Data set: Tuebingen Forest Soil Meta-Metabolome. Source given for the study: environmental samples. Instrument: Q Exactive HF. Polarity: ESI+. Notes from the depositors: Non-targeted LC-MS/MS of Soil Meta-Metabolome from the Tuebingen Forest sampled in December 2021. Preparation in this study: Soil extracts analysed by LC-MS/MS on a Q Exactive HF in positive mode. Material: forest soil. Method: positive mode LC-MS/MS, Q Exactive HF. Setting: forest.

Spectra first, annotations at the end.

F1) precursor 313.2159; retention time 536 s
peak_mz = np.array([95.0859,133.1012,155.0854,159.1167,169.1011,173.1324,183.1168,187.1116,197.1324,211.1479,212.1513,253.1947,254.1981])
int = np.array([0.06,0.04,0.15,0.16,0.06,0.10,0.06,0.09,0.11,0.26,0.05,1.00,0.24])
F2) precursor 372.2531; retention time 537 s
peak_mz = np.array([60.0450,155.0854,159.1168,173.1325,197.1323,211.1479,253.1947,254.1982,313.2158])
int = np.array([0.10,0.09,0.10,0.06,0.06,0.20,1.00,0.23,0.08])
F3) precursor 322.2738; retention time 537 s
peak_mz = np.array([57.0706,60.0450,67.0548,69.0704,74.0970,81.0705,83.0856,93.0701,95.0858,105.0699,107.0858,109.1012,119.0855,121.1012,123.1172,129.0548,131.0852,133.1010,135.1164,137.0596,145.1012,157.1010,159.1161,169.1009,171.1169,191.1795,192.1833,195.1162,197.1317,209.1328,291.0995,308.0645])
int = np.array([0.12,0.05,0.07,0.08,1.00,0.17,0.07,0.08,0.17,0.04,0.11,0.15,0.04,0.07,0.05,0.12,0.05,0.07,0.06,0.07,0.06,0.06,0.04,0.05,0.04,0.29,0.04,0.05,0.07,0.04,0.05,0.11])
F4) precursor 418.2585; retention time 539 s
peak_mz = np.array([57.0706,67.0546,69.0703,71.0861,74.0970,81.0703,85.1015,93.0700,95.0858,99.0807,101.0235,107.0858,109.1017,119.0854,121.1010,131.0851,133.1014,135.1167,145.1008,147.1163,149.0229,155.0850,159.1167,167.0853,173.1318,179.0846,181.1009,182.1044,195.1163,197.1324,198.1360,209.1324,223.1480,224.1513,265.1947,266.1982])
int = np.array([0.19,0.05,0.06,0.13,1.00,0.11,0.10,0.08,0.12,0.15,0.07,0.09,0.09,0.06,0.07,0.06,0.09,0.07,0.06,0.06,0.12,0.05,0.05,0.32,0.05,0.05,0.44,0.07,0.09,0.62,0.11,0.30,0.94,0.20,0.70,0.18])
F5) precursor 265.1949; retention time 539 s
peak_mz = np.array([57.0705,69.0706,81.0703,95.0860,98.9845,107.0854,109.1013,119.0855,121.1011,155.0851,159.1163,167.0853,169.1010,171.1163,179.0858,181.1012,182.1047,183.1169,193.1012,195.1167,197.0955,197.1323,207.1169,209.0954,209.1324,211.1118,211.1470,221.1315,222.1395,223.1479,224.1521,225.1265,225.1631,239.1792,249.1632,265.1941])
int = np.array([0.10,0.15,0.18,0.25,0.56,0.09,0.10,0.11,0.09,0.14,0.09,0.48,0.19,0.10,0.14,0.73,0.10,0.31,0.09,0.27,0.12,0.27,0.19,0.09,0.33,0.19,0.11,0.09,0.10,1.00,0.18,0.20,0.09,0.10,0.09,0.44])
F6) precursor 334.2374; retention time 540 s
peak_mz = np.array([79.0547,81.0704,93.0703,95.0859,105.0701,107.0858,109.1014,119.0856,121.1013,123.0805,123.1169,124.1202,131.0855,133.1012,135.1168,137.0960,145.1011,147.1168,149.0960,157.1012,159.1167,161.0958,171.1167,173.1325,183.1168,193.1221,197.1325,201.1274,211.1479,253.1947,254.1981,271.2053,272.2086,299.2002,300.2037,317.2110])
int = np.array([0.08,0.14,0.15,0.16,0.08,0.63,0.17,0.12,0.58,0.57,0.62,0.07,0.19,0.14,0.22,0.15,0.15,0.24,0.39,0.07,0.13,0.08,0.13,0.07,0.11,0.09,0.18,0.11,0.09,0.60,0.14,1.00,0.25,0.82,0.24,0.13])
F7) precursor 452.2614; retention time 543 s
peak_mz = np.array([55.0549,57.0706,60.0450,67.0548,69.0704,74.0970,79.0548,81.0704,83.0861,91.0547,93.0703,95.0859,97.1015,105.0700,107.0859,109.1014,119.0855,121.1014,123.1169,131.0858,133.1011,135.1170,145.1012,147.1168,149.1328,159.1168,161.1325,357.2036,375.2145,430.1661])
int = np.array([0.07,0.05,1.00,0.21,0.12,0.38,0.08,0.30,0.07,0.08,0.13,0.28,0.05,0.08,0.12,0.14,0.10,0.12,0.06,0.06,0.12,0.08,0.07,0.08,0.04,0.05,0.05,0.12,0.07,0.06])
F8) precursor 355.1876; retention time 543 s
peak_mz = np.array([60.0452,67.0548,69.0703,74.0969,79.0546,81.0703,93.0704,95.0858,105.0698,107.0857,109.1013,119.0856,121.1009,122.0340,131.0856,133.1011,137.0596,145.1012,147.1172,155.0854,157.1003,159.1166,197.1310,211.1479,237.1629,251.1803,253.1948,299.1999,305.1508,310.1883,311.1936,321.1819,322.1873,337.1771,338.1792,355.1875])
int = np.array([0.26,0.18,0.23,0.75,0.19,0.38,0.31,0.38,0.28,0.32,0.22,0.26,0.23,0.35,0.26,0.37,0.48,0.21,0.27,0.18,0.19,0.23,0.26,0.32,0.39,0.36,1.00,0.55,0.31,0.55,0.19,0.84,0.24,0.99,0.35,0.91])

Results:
F1 (313.2159): The ion is C21H29O2+. (p = 1.00).
Peaks:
95.0859: C7H11+
155.0854: C12H11+
169.1011: C13H13+
183.1168: C14H15+
187.1116: C13H15O+
197.1324: C15H17+
211.1479: C16H19+
253.1947: C19H25+ (loss of C2H4O2)
F2 (372.2531): Likely formula C23H33NO3 ([M+H]+, ion C23H34NO3+).
Possible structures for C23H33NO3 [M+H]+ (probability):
COC(=O)C1(C)CCCC2(C)c3ccc(C(C)C)cc3C(NC(C)=O)CC12 (in silico) 12%
none of these 88%
Peaks:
60.0450: C2H6NO+
155.0854: C12H11+
197.1323: C15H17+
211.1479: C16H19+
253.1947: C19H25+
313.2158: C21H29O2+ (loss of C2H5NO)
F3 (322.2738): The ion is C20H36NO2+.
Peaks:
57.0706: C4H9+
67.0548: C5H7+
69.0704: C5H9+
81.0705: C6H9+
83.0856: C6H11+
93.0701: C7H9+
95.0858: C7H11+
105.0699: C8H9+
107.0858: C8H11+
109.1012: C8H13+
119.0855: C9H11+
123.1172: C9H15+
137.0596: C8H9O2+
157.1010: C12H13+
169.1009: C13H13+
191.1795: C14H23+
F4 (418.2585): The ion is C24H36NO5+. (p = 0.99).
Peaks:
57.0706: C4H9+
67.0546: C5H7+
69.0703: C5H9+
71.0861: C5H11+
81.0703: C6H9+
85.1015: C6H13+
93.0700: C7H9+
95.0858: C7H11+
99.0807: C6H11O+
101.0235: C4H5O3+
107.0858: C8H11+
109.1017: C8H13+
119.0854: C9H11+
149.0229: C8H5O3+
155.0850: C12H11+
167.0853: C13H11+
181.1009: C14H13+
195.1163: C15H15+
197.1324: C15H17+
209.1324: C16H17+
223.1480: C17H19+
265.1947: C20H25+
F5 (265.1949): The ion is C20H25+. (p = 1.00).
Peaks:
57.0705: C4H9+
69.0706: C5H9+
81.0703: C6H9+
95.0860: C7H11+
107.0854: C8H11+
109.1013: C8H13+
119.0855: C9H11+
155.0851: C12H11+
167.0853: C13H11+ (loss of C7H14)
169.1010: C13H13+ (loss of C7H12)
179.0858: C14H11+ (loss of C6H14)
181.1012: C14H13+ (loss of C6H12)
183.1169: C14H15+ (loss of C6H10)
193.1012: C15H13+ (loss of C5H12)
195.1167: C15H15+ (loss of C5H10)
197.1323: C15H17+ (loss of C5H8)
207.1169: C16H15+ (loss of C4H10)
209.1324: C16H17+ (loss of C4H8)
223.1479: C17H19+ (loss of C3H6)
225.1631: C17H21+ (loss of C3H4)
239.1792: C18H23+ (loss of C2H2)
249.1632: C19H21+ (loss of CH4)
265.1941: precursor
F6 (334.2374): The ion is C20H32NO3+. (p = 1.00).
Peaks:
79.0547: C6H7+
81.0704: C6H9+
93.0703: C7H9+
95.0859: C7H11+
105.0701: C8H9+
107.0858: C8H11+
109.1014: C8H13+
119.0856: C9H11+
123.0805: C8H11O+
123.1169: C9H15+
137.0960: C9H13O+
149.0960: C10H13O+
157.1012: C12H13+
161.0958: C11H13O+
183.1168: C14H15+
193.1221: C12H17O2+
201.1274: C14H17O+
253.1947: C19H25+ (loss of CH7NO3)
271.2053: C19H27O+ (loss of CH5NO2)
299.2002: C20H27O2+ (loss of H2O + NH3)
317.2110: C20H29O3+ (loss of NH3)
F7 (452.2614): The ion is C22H39NNaO7+. This ion alone may not settle the call.
Peaks:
55.0549: C4H7+
57.0706: C4H9+
60.0450: C2H6NO+
67.0548: C5H7+
69.0704: C5H9+
74.0970: C4H12N+
79.0548: C6H7+
81.0704: C6H9+
83.0861: C6H11+
91.0547: C7H7+
93.0703: C7H9+
95.0859: C7H11+
97.1015: C7H13+
105.0700: C8H9+
107.0859: C8H11+
109.1014: C8H13+
119.0855: C9H11+
123.1169: C9H15+
149.1328: C11H17+
161.1325: C12H17+
375.2145: C20H32NaO5+ (loss of C2H7NO2)
F8 (355.1876): Likely formula C20H28O4 ([M+Na]+, ion C20H28NaO4+). (p = 0.94).
Peaks:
67.0548: C5H7+
69.0703: C5H9+
79.0546: C6H7+
81.0703: C6H9+
93.0704: C7H9+
95.0858: C7H11+
105.0698: C8H9+
107.0857: C8H11+
109.1013: C8H13+
119.0856: C9H11+
137.0596: C8H9O2+
155.0854: C12H11+
157.1003: C12H13+
211.1479: C16H19+
251.1803: C19H23+
253.1948: C19H25+
337.1771: C20H26NaO3+ (loss of H2O)
355.1875: precursor
